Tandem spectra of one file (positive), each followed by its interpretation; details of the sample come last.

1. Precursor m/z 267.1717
98.985 100 H4O4P+
267.172 45 C12H28O4P+ (precursor)
155.048 24 C4H12O4P+
211.110 21 C8H20O4P+ loss of C4H8
80.975 9
250.192 3
85.063 2
107.090 2
109.106 1
123.113 1
231.211 1
166.060 1
ID: C12H27O4P, seen as [M+H]+; assigned to Tributyl phosphate, CCCCOP(=O)(OCCCC)OCCCC. Class: Organic phosphoric acids and derivatives. Retention 1.0 min.
Chance of each structure for C12H27O4P [M+H]+: Tributyl phosphate, CCCCOP(=O)(OCCCC)OCCCC (0.92) | something else (0.08)

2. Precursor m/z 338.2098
321.185 100 C22H25O2+ loss of NH3
119.087 25 C9H11+
338.211 15 C22H28NO2+ (precursor)
105.071 9 C8H9+
243.139 6 C16H19O2+ loss of C6H9N
91.054 5 C7H7+
139.077 4
303.177 3
203.106 3
171.117 3
233.128 2
197.132 2
157.098 2
225.133 2
219.114 2
320.153 1
145.102 1
275.185 1
237.120 1
105.034 1
143.081 1
ID: The ion is C22H28NO2+. Retention 1.0 min.

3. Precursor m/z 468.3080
468.310 100 C22H47NO7P+ (precursor)
184.074 22 C5H15NO4P+
450.291 6
227.082 5
104.108 4 C5H14NO+
283.173 3
391.227 2 C19H36O6P+ loss of C3H11NO
125.002 2
285.238 2
89.067 2
88.112 2 C5H14N+
386.969 2
86.097 1 C5H12N+
326.976 1
451.227 1
451.295 1
466.804 1
451.328 1
133.083 1
100.114 1
433.321 1
239.149 1
ID: Lipid: LPC 14:0 (C22H46NO7P, [M+H]+). Retention 1.0 min.

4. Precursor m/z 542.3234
542.324 100 C28H49NO7P+ (precursor)
184.073 25 C5H15NO4P+
524.313 10 C28H47NO6P+ loss of H2O
104.108 5 C5H14NO+
125.000 2 C2H6O4P+
86.098 1
540.598 1
483.248 1
258.110 1 C8H21NO6P+
166.063 1
ID: LPC 20:5, C28H48NO7P, [M+H]+ (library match). (lysophosphatidylcholine). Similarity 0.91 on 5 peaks. Retention 1.1 min.

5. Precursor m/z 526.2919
526.292 100 C27H45NO7P+ (precursor)
385.273 67
508.282 15 C27H43NO6P+ loss of H2O
354.281 2
311.238 1
131.084 1
171.117 1
119.086 1
147.120 1
133.100 1
145.101 1
524.613 1
216.064 1
337.274 1
117.072 1
467.267 1
159.118 1
93.072 1
121.103 1
ID: lysophosphatidylethanolamine; LPE 22:6; C27H44NO7P; [M+H]+. The chain is known only by its carbons and double bonds. Retention 1.2 min.

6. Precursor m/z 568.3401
568.339 100 C30H51NO7P+ (precursor)
184.073 43 C5H15NO4P+
550.329 23 C30H49NO6P+ loss of H2O
104.108 8 C5H14NO+
125.000 3 C2H6O4P+
566.528 3
86.098 2
166.062 1
258.110 1
491.258 1
385.275 1
60.083 1
ID: LPC 22:6, C30H50NO7P, [M+H]+; lysophosphatidylcholine by its class-specific fragments. Retention 1.2 min.

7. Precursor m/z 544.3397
544.339 100 C28H51NO7P+ (precursor)
184.074 46 C5H15NO4P+
526.329 27 C28H49NO6P+ loss of H2O
104.109 11
125.001 4 C2H6O4P+
542.607 3
86.098 2
258.110 2
166.063 2
485.254 1
361.274 1
60.084 1
181.026 1
ID: Lipid: LPC 20:4 (C28H50NO7P, [M+H]+). Retention 1.3 min.

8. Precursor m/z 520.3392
520.340 100 C26H51NO7P+ (precursor)
184.074 62 C5H15NO4P+
502.331 52 C26H49NO6P+ loss of H2O
104.109 18
125.001 8 C2H6O4P+
337.275 6 C21H37O3+
518.686 5
86.099 5
258.111 4 C8H21NO6P+
443.257 4 C23H40O6P+ loss of C3H11NO
166.064 3 C5H13NO3P+
60.084 2
163.016 1
ID: Lipid: LPC 18:2 (C26H50NO7P, [M+H]+). Retention 1.3 min.

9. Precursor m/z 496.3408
184.073 100 C5H15NO4P+
496.339 94 C24H51NO7P+ (precursor)
478.329 14 C24H49NO6P+ loss of H2O
125.000 6 C2H6O4P+
104.108 4
86.098 3
313.272 2
494.762 2
166.063 1
ID: lysophosphatidylcholine; LPC 16:0; C24H50NO7P; [M+H]+. Retention 1.4 min.

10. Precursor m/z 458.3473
458.349 100 C25H48NO6+ (precursor)
441.320 76 C25H45O6+ loss of NH3
315.181 44 C16H27O6+
165.091 8 C10H13O2+
291.233 8
121.066 6 C8H9O+
247.206 6 C17H27O+
133.086 5
209.118 4 C12H17O3+
89.062 4
147.083 2
423.333 2
88.114 2
335.255 2
71.089 1
395.323 1
85.103 1
441.386 1
361.329 1
177.115 1
57.074 1
100.113 1
ID: Likely formula C25H44O6 ([M+NH4]+, ion C25H48NO6+). Class: Benzene and substituted derivatives. Retention 1.5 min.
Chance of each structure for C25H44O6 [M+NH4]+: CCCCCCC(C)(C)c1ccc(OCCOCCOCCOCCOCCO)cc1 (0.50) | CCCCCCCCCc1ccc(OCCOCCOCCOCCOCCO)cc1 (0.06) | CCC(C)CCC(CC)c1ccc(OCCOCCOCCOCCOCCO)cc1 (0.04) | CCCCCC(C)(CC)c1ccc(OCCOCCOCCOCCOCCO)cc1 (0.04) | something else (0.36)

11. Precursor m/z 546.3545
546.357 100 C28H53NO7P+ (precursor)
184.074 31 C5H15NO4P+
528.347 14 C28H51NO6P+ loss of H2O
104.108 6 C5H14NO+
125.001 2 C2H6O4P+
86.098 1
544.619 1
363.292 1
258.112 1
469.275 1
166.062 1
ID: lysophosphatidylcholine; LPC 20:3; C28H52NO7P; [M+H]+. Retention 1.5 min.

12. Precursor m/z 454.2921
454.294 100 C21H45NO7P+ (precursor)
313.275 64 C19H37O3+
436.283 22 C21H43NO6P+ loss of H2O
282.279 6 C18H36NO+
393.239 5
155.015 2
419.348 2
239.236 1
436.315 1
216.069 1
62.063 1
88.115 1
419.257 1
ID: LPE 16:0, C21H44NO7P, [M+H]+; lysophosphatidylethanolamine by its class-specific fragments. Branching and the place of the chain on the backbone are not determined. Retention 1.7 min.

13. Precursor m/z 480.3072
480.310 100 C23H47NO7P+ (precursor)
339.291 68 C21H39O3+
462.298 16 C23H45NO6P+ loss of H2O
308.301 4
312.991 3
419.260 3 C21H40O6P+ loss of C2H7NO
326.964 2
265.253 1
281.054 1
463.306 1
95.088 1
247.240 1
121.101 1
135.118 1
ID: [M+H]+ of LPE 18:1, C23H46NO7P (rule-based lipid annotation). Double-bond position and branching are not determined. Retention 1.7 min.

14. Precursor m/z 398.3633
381.337 100 C24H45O3+ loss of NH3
363.328 51 C24H43O2+ loss of H2O + NH3
398.363 17 C24H48NO3+ (precursor)
297.199 16
345.312 12
296.197 11
109.101 6 C8H13+
151.147 6
279.217 5
295.201 4
316.166 4
123.117 4 C9H15+
221.193 3
137.132 3
163.147 3
149.134 3
135.121 3
137.096 3
338.255 2
191.181 2
335.331 2
317.317 2
121.099 2
193.197 2
381.282 2
95.086 2
69.072 2
107.088 2
ID: Likely formula C24H44O3 ([M+NH4]+, ion C24H48NO3+). Retention 2.1 min.
Chance of each structure for C24H44O3 [M+NH4]+: O=C1CCCCCCCCCCCCCCCCCCC(=O)OCCCC1 (in silico) (0.07) | something else (0.93)

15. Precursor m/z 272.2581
255.232 100 C16H31O2+ loss of NH3
237.223 45 C16H29O+ loss of H2O + NH3
219.211 34 C16H27+ loss of 2 H2O + NH3
149.134 9 C11H17+
135.115 8
163.147 7
272.261 6 C16H34NO2+ (precursor)
139.114 6
83.086 6 C6H11+
69.071 6 C5H9+
97.101 5 C7H13+
93.071 5 C7H9+
121.100 5
57.073 4
185.155 4 C11H21O2+ loss of C5H13N
125.098 4
81.071 4 C6H9+
167.144 4
107.086 4
153.129 4
55.057 4
177.166 4
123.117 4
97.066 3
111.081 3
109.101 3
137.134 3
255.156 3
ID: The ion is C16H34NO2+. Retention 2.1 min.

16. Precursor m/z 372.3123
263.238 100 C18H31O+
337.274 71 C21H37O3+ loss of H2O + NH3
355.285 53 C21H39O4+ loss of NH3
245.227 49 C18H29+
372.312 45 C21H42NO4+ (precursor)
283.263 33 C18H35O2+ loss of C3H7NO2
95.087 10 C7H11+
161.131 9
81.072 9
123.118 8 C9H15+
355.108 7
149.132 6 C11H17+
121.101 6 C9H13+
109.102 6 C8H13+
67.055 6 C5H7+
175.148 6 C13H19+
133.101 5 C10H13+
147.116 5
135.116 5 C10H15+
163.149 5 C12H19+
165.166 5
179.180 4 C13H23+
189.164 4
281.248 4
137.135 4
119.087 3
151.149 3
107.086 3
ID: Lipid MG 18:2 (C21H38O4, [M+NH4]+); chains and positions are not fixed. Retention 2.2 min.

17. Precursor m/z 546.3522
546.355 100 C26H54NNaO7P+ (precursor)
487.282 60 C23H45NaO7P+ loss of C3H9N
341.307 12 C21H41O3+
146.983 7 C2H5NaO4P+
104.109 4
544.620 1
86.098 1
443.256 1
ID: LPC 18:0, C26H54NO7P, [M+Na]+ (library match). Compound class: lysophosphatidylcholine. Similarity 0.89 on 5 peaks. Retention 2.3 min.

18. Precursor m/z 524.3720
524.372 100 C26H55NO7P+ (precursor)
506.362 62 C26H53NO6P+ loss of H2O
184.074 58 C5H15NO4P+
104.108 17 C5H14NO+
341.307 10 C21H41O3+
125.000 8 C2H6O4P+
522.706 5
258.111 5 C8H21NO6P+
447.288 5 C23H44O6P+ loss of C3H11NO
86.098 5
166.063 3 C5H13NO3P+
60.084 2
163.015 1
71.075 1
ID: [M+H]+ of LPC 18:0, C26H54NO7P (rule-based lipid annotation). Branching and the place of the chain on the backbone are not determined. Retention 2.4 min.

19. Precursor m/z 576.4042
576.404 100 C30H59NO7P+ (precursor)
184.075 16 C5H15NO4P+
514.182 6
517.259 5
558.404 4
104.107 3 C5H14NO+
559.368 3
559.393 2
100.115 2
392.294 1 C20H43NO4P+
221.133 1
186.158 1
ID: Level 3: LPC 22:2 | C30H58NO7P | [M+H]+. Retention 2.8 min.

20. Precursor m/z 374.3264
357.303 100 C21H41O4+ loss of NH3
339.289 76 C21H39O3+ loss of H2O + NH3
265.254 65 C18H33O+
374.330 38 C21H44NO4+ (precursor)
247.240 25
283.264 13 C18H35O2+ loss of C3H9NO2
121.103 12 C9H13+
135.118 9 C10H15+
149.134 6 C11H17+
81.072 6
69.071 4
165.165 4
67.058 3
95.086 3
107.088 3
109.101 3
97.102 3
137.135 2
88.114 2
83.087 2
209.190 2
55.060 2
177.167 2
71.087 2
123.119 2
169.154 2
93.072 2
356.174 2
ID: Lipid MG 18:1 (C21H40O4, [M+NH4]+); chains and positions are not fixed. Retention 2.8 min.

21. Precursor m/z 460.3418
387.253 100 C24H35O4+ loss of C4H11N
460.346 81 C28H46NO4+ (precursor)
195.137 66
443.318 23 C28H43O4+ loss of NH3
313.277 10
425.312 7
443.334 7
88.113 7
443.356 6
109.102 6 C8H13+
139.076 5 C8H11O2+
443.300 5
425.369 5
149.135 4
125.100 4
151.147 3
323.224 3
151.112 3
74.096 2
386.836 2
95.089 2
132.137 2
167.144 2
100.117 2
102.126 1
167.135 1
442.322 1
ID: The ion is C28H46NO4+. Retention 3.0 min.

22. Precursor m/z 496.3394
496.340 100 C24H51NO7P+ (precursor)
184.074 23 C5H15NO4P+
478.335 13
479.413 6
414.284 3
104.108 3 C5H14NO+
414.259 3
323.227 2
88.113 2 C5H14N+
100.111 2
478.162 1
417.040 1
283.172 1
258.115 1
479.453 1
166.066 1
443.387 1
60.087 1
ID: LPC 16:0, C24H50NO7P, [M+H]+; lysophosphatidylcholine by its class-specific fragments. Retention 3.0 min.

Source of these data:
Source: Mus musculus
Enos background: +/+
Genotype: db/m
Material: plasma
Health: control
Project: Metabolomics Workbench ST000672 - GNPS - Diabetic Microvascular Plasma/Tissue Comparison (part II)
